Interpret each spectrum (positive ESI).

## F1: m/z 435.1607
137.0472:7, 153.0545:9 C8H9O3+,
181.0369:17 C8H7NO4+•, 196.0604:100 C9H10NO4+,
197.0638:11, 224.0554:19 C10H10NO5+,
225.0623:9, 256.0814:3
Assignment: Likely formula C17H23NO11 ([M+NH4]+, ion C17H27N2O11+). Estimated probability 0.95. Elutes at 143 s.
Structure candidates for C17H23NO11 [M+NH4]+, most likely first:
- HDM2BOA-glucoside, COc1ccc2c(c1OC)OC(OC1OC(CO)C(O)C(O)C1O)C(=O)N2OC: 0.48
- other: 0.52

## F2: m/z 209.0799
75.0443:6 C3H7O2+ (C8H6O2 lost), 84.9598:34,
85.0285:6 C4H5O2+ (C7H8O2 lost), 91.0542:18 C7H7+ (C4H6O4 lost),
93.0335:23 C6H5O+ (C5H8O3 lost), 93.0699:12 C7H9+ (C4H4O4 lost),
95.0491:12 C6H7O+ (C5H6O3 lost), 97.0648:5 C6H9O+ (C5H4O3 lost),
102.9702:7, 103.0543:10 C8H7+ (C3H6O4 lost),
105.0702:4 C8H9+ (C3H4O4 lost), 106.0413:49 C7H6O+•,
120.9807:4, 121.0648:58 C8H9O+ (C3H4O3 lost),
122.0697:4, 125.0597:20 C7H9O2+ (C4H4O2 lost),
125.9862:4, 134.0362:7,
137.0598:5 C8H9O2+ (C3H4O2 lost), 139.0753:5 C8H11O2+ (C3H2O2 lost),
143.9968:14, 148.0519:9,
149.0597:100 C9H9O2+ (C2H4O2 lost), 150.0632:10,
151.0750:4 C9H11O2+ (C2H2O2 lost), 153.0910:19 C9H13O2+ (C2O2 lost),
163.0753:17 C10H11O2+ (CH2O2 lost), 165.0424:4,
167.0557:9, 167.0724:20,
177.0545:31 C10H9O3+ (CH4O lost), 181.0857:25 C10H13O3+ (CO lost),
191.0702:79 C11H11O3+ (H2O lost), 192.0739:13,
192.1046:5, 209.0807:14 C11H13O4+ precursor
Assignment: Composition C11H13O4+; not identified further. Estimated probability 1.00. Elutes at 146 s.

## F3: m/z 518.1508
85.0285:17 C4H5O2+, 97.0284:10 C5H5O2+,
99.0441:6 C5H7O2+, 103.0390:20 C4H7O3+,
109.0285:6 C6H5O2+, 110.0601:6 C6H8NO+,
127.0390:32 C6H7O3+, 145.0496:15 C6H9O4+,
163.0602:7 C6H11O5+, 166.0499:7 C8H8NO3+,
194.0448:100 C9H8NO4+, 195.0482:11,
271.0639:6
Assignment: Composition C21H28NO14+; not identified further. Estimated probability 1.00. Elutes at 148 s.

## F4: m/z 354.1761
81.0337:11 C5H5O+, 85.0285:93 C4H5O2+,
86.0318:5, 87.0077:33 C3H3O3+,
97.0284:34 C5H5O2+, 99.0441:14 C5H7O2+,
105.0183:100 C3H5O4+, 106.0217:4,
109.0284:28 C6H5O2+, 127.0389:94 C6H7O3+,
128.0421:7, 145.0495:35 C6H9O4+,
159.0288:16 C6H7O5+ (C8H21NO4 lost), 163.0390:7 C9H7O3+ (C5H21NO6 lost),
189.0389:4 C7H9O6+ (C7H19NO3 lost), 203.0522:6,
213.0383:4, 231.0498:26,
249.0602:7
Assignment: Likely formula C14H24O9 ([M+NH4]+, ion C14H28NO9+). Likely class: Fatty Acyls. Estimated probability 1.00. Elutes at 150 s.
Structure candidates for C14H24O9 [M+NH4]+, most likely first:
- CC(C)CCOC1OC(COC(=O)CC(=O)O)C(O)C(O)C1O (in silico): 0.07
- CCCCCOC1OC(COC(=O)CC(=O)O)C(O)C(O)C1O (in silico): 0.05
- other: 0.88

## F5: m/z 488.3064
85.0287:12 C4H5O2+, 86.0972:8,
117.0910:100 C6H13O2+, 118.0955:6,
127.0402:6, 140.0690:4,
145.0304:8, 163.0392:28 C9H7O3+,
175.1328:39 C9H19O3+, 177.0550:11 C10H9O3+,
185.0437:3, 193.1434:11 C9H21O4+,
233.1784:8, 251.1875:3,
309.1930:5, 309.2264:88 C15H33O6+ (C6H13NO5 lost),
310.2293:19, 325.0323:3,
326.0366:5, 447.3564:9
Assignment: Likely formula C21H42O11 ([M+NH4]+, ion C21H46NO11+). Estimated probability 0.96. Elutes at 151 s.
Structure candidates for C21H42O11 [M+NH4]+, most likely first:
- CC(O)COC(C)COC(C)COC(C)COC(C)COC1OC(CO)C(O)C(O)C1O (in silico): 0.07
- CC(CO)OCC(C)OCC(C)OCC(C)OCC(C)OC1OC(CO)C(O)C(O)C1O (in silico): 0.06
- other: 0.87

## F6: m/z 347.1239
176.0705:3, 227.0817:14 C13H11N2O2+ (C4H8O4 lost),
228.0871:4, 255.0762:14 C14H11N2O3+ (C3H8O3 lost),
256.0829:7 C11H14NO6+ (C6H5N lost), 259.1073:11 C14H15N2O3+ (C3H4O3 lost),
260.0953:9, 287.0725:5,
287.1021:100 C15H15N2O4+ (C2H4O2 lost), 288.1052:21
Assignment: Likely formula C17H18N2O6 ([M+H]+, ion C17H19N2O6+). Estimated probability 0.96. Elutes at 152 s.

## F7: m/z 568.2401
107.0492:7 C7H7O+, 129.0700:6 C10H9+,
133.0665:4, 153.0568:3,
159.0812:4, 161.0598:20 C10H9O2+,
167.0703:100 C9H11O3+, 168.0739:12,
175.0754:23 C11H11O2+, 179.0727:4,
181.0887:3, 187.0753:45 C12H11O2+,
188.0788:5, 189.0916:6 C12H13O2+,
191.0704:10 C11H11O3+, 199.0751:8 C13H11O2+,
217.0893:3, 221.0964:5 C16H13O+,
249.0911:9 C17H13O2+, 277.0853:7 C18H13O3+,
281.1168:32 C18H17O3+, 282.1196:6,
289.0894:4, 309.1115:37 C19H17O4+,
310.1159:11, 321.1172:8 C13H21O9+,
341.1385:70 C20H21O5+, 342.1419:17,
343.1566:3, 353.1385:13,
447.3550:3
Assignment: Likely formula C27H34O12 ([M+NH4]+, ion C27H38NO12+). Likely class: 2-arylbenzofuran flavonoids. Estimated probability 0.98. Elutes at 157 s.
Structure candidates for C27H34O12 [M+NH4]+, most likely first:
- COc1cc(C2Oc3c(OC)cc(C=CCOC4OC(CO)C(O)C(O)C4O)cc3C2CO)cc(OC)c1O (in silico): 0.13
- Scorzonoside, COc1cc(C2Oc3c(OC)cc(C=CCO)cc3C2CO)cc(OC)c1OC1OC(CO)C(O)C(O)C1O: 0.07
- other: 0.80

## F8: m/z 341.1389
105.0699:3, 129.0699:4 C10H9+,
133.0648:5 C9H9O+, 137.0598:100 C8H9O2+,
138.0631:10, 159.0804:4,
161.0597:17 C10H9O2+ (C10H12O3 lost), 167.0703:6 C9H11O3+ (C11H10O2 lost),
175.0754:29 C11H11O2+ (C9H10O3 lost), 176.0790:4,
187.0754:21 C12H11O2+ (C8H10O3 lost), 191.0854:5 C15H11+ (C5H10O5 lost),
199.0752:9 C13H11O2+ (C7H10O3 lost), 203.0856:3,
219.0806:11 C16H11O+ (C4H10O4 lost), 230.0336:4,
231.0805:5 C17H11O+ (C3H10O4 lost), 247.0752:8 C17H11O2+ (C3H10O3 lost),
248.0819:4, 249.0905:4,
251.1065:26 C17H15O2+ (C3H6O3 lost), 252.1098:6,
259.0750:4, 263.1067:5 C18H15O2+ (C2H6O3 lost),
277.0851:4 C18H13O3+ (C2H8O2 lost), 279.1010:17 C18H15O3+ (C2H6O2 lost),
280.1056:5, 281.1162:8 C18H17O3+ (C2H4O2 lost),
291.1009:9 C19H15O3+ (CH6O2 lost), 292.1071:6,
309.1111:6 C19H17O4+ (CH4O lost), 311.1269:15 C19H19O4+ (CH2O lost),
312.1301:4, 323.1272:4
Assignment: Composition C20H21O5+; not identified further. Estimated probability 1.00. Elutes at 158 s.

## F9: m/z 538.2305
137.0598:100 C8H9O2+, 138.0631:10,
149.0617:4, 161.0598:18 C10H9O2+,
175.0755:39 C11H11O2+, 176.0791:5,
177.0547:10, 187.0753:20 C12H11O2+,
189.0918:4, 199.0757:8 C13H11O2+,
207.0651:7, 219.0837:8,
219.1048:4, 237.1163:5,
247.0755:7 C17H11O2+, 251.1065:32 C17H15O2+,
252.1097:7, 279.1010:33 C18H15O3+,
280.1053:9, 291.1016:6 C19H15O3+,
292.1126:4 C22H14N+, 311.1272:59 C19H19O4+,
312.1305:14, 323.1274:9,
341.1447:3 C13H25O10+ (C13H11NO lost), 447.3477:4
Assignment: Tentative: Dehydrodiconiferyl alcohol 4-O-beta-D-glucopyranoside (C26H32O11, [M+NH4]+), COc1cc(C2Oc3c(OC)cc(C=CCO)cc3C2CO)ccc1OC1OC(CO)C(O)C(O)C1O, or a close isomer. Elutes at 159 s.

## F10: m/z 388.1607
81.0337:13 C5H5O+, 85.0285:97 C4H5O2+,
86.0327:4, 86.0964:6,
87.0078:30 C3H3O3+, 89.0607:3,
97.0285:40 C5H5O2+, 99.0440:14 C5H7O2+,
105.0183:92 C3H5O4+, 105.0698:11 C8H9+,
106.0229:4, 108.0453:4,
109.0285:30 C6H5O2+, 119.0349:4,
126.0560:3, 127.0390:100 C6H7O3+,
128.0426:7, 131.0491:9 C9H7O+,
133.1012:69 C10H13+, 134.1063:8,
137.0962:35 C9H13O+, 138.1014:4,
145.0496:39 C6H9O4+, 147.0306:4,
149.1346:6, 159.0289:19 C6H7O5+,
163.0776:5, 166.0500:6 C8H8NO3+,
173.1350:5, 189.0424:6,
191.1431:37 C13H19O+ (C4H7NO8 lost), 192.1466:8,
209.1541:7 C13H21O2+ (C4H5NO7 lost), 213.0424:4,
231.0501:30 C9H11O7+ (C8H15NO2 lost), 249.0641:7
Assignment: Likely formula C17H22O9 ([M+NH4]+, ion C17H26NO9+). Estimated probability 0.96. Elutes at 161 s.
Structure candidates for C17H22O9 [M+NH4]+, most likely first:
- O=C(O)CC(=O)OCC1OC(OCCc2ccccc2)C(O)C(O)C1O (in silico): 0.11
- other: 0.89

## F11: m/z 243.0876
172.0870:14 C10H10N3+ (C2HNO2 lost), 173.0908:2,
174.1048:1, 190.0998:1,
197.0145:1, 198.0690:2,
198.1854:4, 200.0818:4 C11H10N3O+ (HNCO lost),
216.0770:16 C11H10N3O2+ (HCN lost), 217.0799:2,
218.0959:1, 243.0876:100 C12H11N4O2+ precursor
Assignment: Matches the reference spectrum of lumichrome. Formula C12H10N4O2, ion [M+H]+, structure Cc1cc2nc3[nH]c(=O)[nH]c(=O)c3nc2cc1C. Elutes at 163 s.

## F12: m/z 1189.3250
85.0285:13 C4H5O2+, 129.0546:4,
287.0544:10 C15H11O6+, 299.0542:59 C16H11O6+,
300.0576:10, 311.0540:9 C17H11O6+,
313.0690:5 C17H13O6+, 323.0544:8 C18H11O6+,
325.0699:10 C18H13O6+, 327.0496:6 C17H11O7+,
329.0650:14 C17H13O7+, 339.0492:5 C18H11O7+,
339.0868:9 C19H15O6+, 351.0496:5 C19H11O7+,
353.0654:11 C19H13O7+, 367.0812:26 C20H15O7+,
368.0845:6, 369.0598:9 C19H13O8+,
377.0655:3, 385.0917:6 C20H17O8+,
395.0761:58 C21H15O8+, 396.0795:13,
413.0866:82 C21H17O9+, 414.0900:19,
431.0972:100 C21H19O10+, 432.1005:23,
449.1077:54 C21H21O11+, 450.1110:12
Assignment: Composition C54H61O30+; not identified further. Estimated probability 0.99. Elutes at 165 s.

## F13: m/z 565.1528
138.0564:21, 162.0239:20,
166.0500:67, 177.0327:41,
207.0682:24, 295.0587:54 C17H11O5+,
307.0595:49 C18H11O5+, 321.0790:16,
325.0705:55 C18H13O6+, 337.0690:46 C19H13O6+,
338.0789:18, 349.0711:65,
350.0829:24, 361.0760:24,
363.0923:25 C14H19O11+, 375.0892:18,
379.0808:99, 380.0863:33,
391.0806:63, 397.0986:24 C14H21O13+ (C12H8O lost),
403.0865:16 C16H19O12+ (C10H10O2 lost), 407.0779:15,
409.0905:74, 410.1043:21,
421.1001:50, 427.1101:31,
439.1014:37 C23H19O9+ (C3H10O5 lost), 463.1101:20 C18H23O14+ (C8H6 lost),
475.1132:30, 481.1134:42 C25H21O10+ (CH8O4 lost),
493.1120:79 C26H21O10+ (H8O4 lost), 494.1262:21,
511.1228:100 C26H23O11+ (3 H2O lost), 512.1366:19,
529.1341:85 C26H25O12+ (2 H2O lost), 530.1460:25
Assignment: [M+H]+ of C26H28O14. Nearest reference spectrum Isoschaftoside, O=c1cc(-c2ccc(O)cc2)oc2c(C3OC(CO)C(O)C(O)C3O)c(O)c(C3OCC(O)C(O)C3O)c(O)c12; the fit is partial, so an isomer is as likely. Elutes at 167 s.

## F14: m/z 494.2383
93.0335:11 C6H5O+, 106.0413:7,
121.0648:13 C8H9O+, 125.0597:6 C7H9O2+,
149.0598:37 C9H9O2+, 150.0630:4,
153.0910:13 C9H13O2+, 177.0547:29 C10H9O3+,
178.0587:4, 181.0859:31 C10H13O3+,
182.0893:4, 191.0703:4 C11H11O3+,
192.0779:4, 209.0809:100 C11H13O4+,
210.0843:15
Assignment: Likely formula C25H32O9 ([M+NH4]+, ion C25H36NO9+). Estimated probability 0.99. Elutes at 168 s.
Structure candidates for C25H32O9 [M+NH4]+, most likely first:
- COc1cc(C(OC(C)=O)C(C)Oc2c(OC)cc(C=CCO)cc2OC)cc(OC)c1OC: 0.12
- other: 0.88

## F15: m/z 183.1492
83.0493:9 C5H7O+ (C5H12N2 lost), 84.9599:4,
85.0648:7 C5H9O+ (C5H10N2 lost), 100.0757:100 C5H10NO+ (C5H9N lost),
101.0790:7, 113.9638:7,
156.1384:74 C9H18NO+ (HCN lost), 157.1418:9,
183.1493:11 C10H19N2O+ precursor
Assignment: Likely formula C10H18N2O ([M+H]+, ion C10H19N2O+). Estimated probability 0.94. Elutes at 173 s.

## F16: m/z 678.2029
84.0445:6 C4H6NO+, 85.0285:17 C4H5O2+,
102.0550:7 C4H8NO2+, 142.0862:8 C7H12NO2+,
170.0812:10 C8H12NO3+, 174.0761:73 C7H12NO4+,
246.0970:15 C10H16NO6+, 287.0543:15 C15H11O6+,
299.0542:100 C16H11O6+, 300.0576:19,
311.0545:8 C17H11O6+, 313.0690:15 C17H13O6+,
327.0495:37 C17H11O7+, 328.0530:8,
329.0651:70 C17H13O7+, 330.0684:16,
339.0500:59 C18H11O7+, 340.0531:13,
341.0654:36 C18H13O7+, 342.0692:7,
345.0605:8 C17H13O8+, 359.0761:28 C18H15O8+,
360.0794:7, 367.0814:8 C20H15O7+,
395.0755:6 C21H15O8+, 413.0870:6 C21H17O9+,
452.0972:11 C23H18NO9+, 453.0941:6,
454.1112:7, 478.1131:6,
496.1235:63 C25H22NO10+ (C6H14O6 lost), 497.1268:23,
514.1339:16 C25H24NO11+ (C6H12O5 lost), 515.1368:6,
532.1447:71 C25H26NO12+ (C6H10O4 lost), 533.1481:24
Assignment: Likely formula C31H35NO16 ([M+H]+, ion C31H36NO16+). Estimated probability 0.92. Elutes at 174 s.

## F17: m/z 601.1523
85.0285:3 C4H5O2+, 292.0333:3,
293.0399:2, 305.0413:11 C16H10NaO5+,
306.0468:4, 317.0421:13,
318.0456:3, 333.0366:15,
334.0422:7, 335.0520:10 C17H12NaO6+,
336.0541:2, 347.0526:2 C18H12NaO6+,
363.0479:8, 364.0527:2,
365.0634:17 C18H14NaO7+, 366.0671:4,
393.0578:3, 401.0631:2,
419.0738:20 C21H16NaO8+ (C6H14O6 lost), 420.0779:5,
437.0844:56 C21H18NaO9+ (C6H12O5 lost), 438.0878:15,
439.0919:2, 454.0831:2,
455.0946:13 C21H20NaO10+ (C6H10O4 lost), 456.0974:3,
481.1098:5 C23H22NaO10+ (C4H8O4 lost), 511.1194:2 C24H24NaO11+ (C3H6O3 lost),
583.1421:17 C27H28NaO13+ (H2O lost), 584.1457:7,
601.1525:100 C27H30NaO14+ precursor
Assignment: Formula C27H30O14, ion [M+Na]+. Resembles isovitexin 2''-O-rhamnoside (CC1OC(OC2C(c3c(O)cc4oc(-c5ccc(O)cc5)cc(=O)c4c3O)OC(CO)C(O)C2O)C(O)C(O)C1O) but not peak for peak; possibly an isomer. Elutes at 177 s.

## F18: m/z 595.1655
85.0285:46 C4H5O2+, 129.0547:9 C6H9O3+,
287.0549:17 C15H11O6+, 299.0544:94 C16H11O6+,
300.0576:20, 311.0543:18 C17H11O6+,
313.0696:13 C17H13O6+, 323.0549:14 C18H11O6+,
324.0578:5, 325.0702:19 C18H13O6+,
327.0499:9 C17H11O7+, 329.0653:26 C17H13O7+,
330.0688:7, 339.0490:10 C18H11O7+,
339.0866:20 C19H15O6+, 341.0650:14 C18H13O7+,
342.0693:13, 351.0493:5,
353.0651:14 C19H13O7+, 357.0608:5 C18H13O8+,
358.0638:6, 359.0735:5,
367.0815:40 C20H15O7+, 368.0844:11,
369.0609:9 C19H13O8+, 377.0672:5,
385.0929:6 C20H17O8+, 395.0761:90,
396.0796:23, 413.0865:100 C21H17O9+ (C6H14O6 lost),
414.0901:26, 415.0933:5,
431.0972:76 C21H19O10+ (C6H12O5 lost), 432.1008:21,
449.1075:24 C21H21O11+ (C6H10O4 lost), 451.0625:5
Assignment: Composition C27H31O15+; not identified further. Estimated probability 1.00. Elutes at 177 s.

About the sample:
Organism or sample type: Zea mays with Bacillus subtilis
MS platform: Q-Exactive
Preparation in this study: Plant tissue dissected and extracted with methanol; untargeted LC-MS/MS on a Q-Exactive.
Material: corn plant tissue
Extract: methanol
Treatment: Bacillus subtilis inoculation
Project: Corn-Bacillus Interaction V
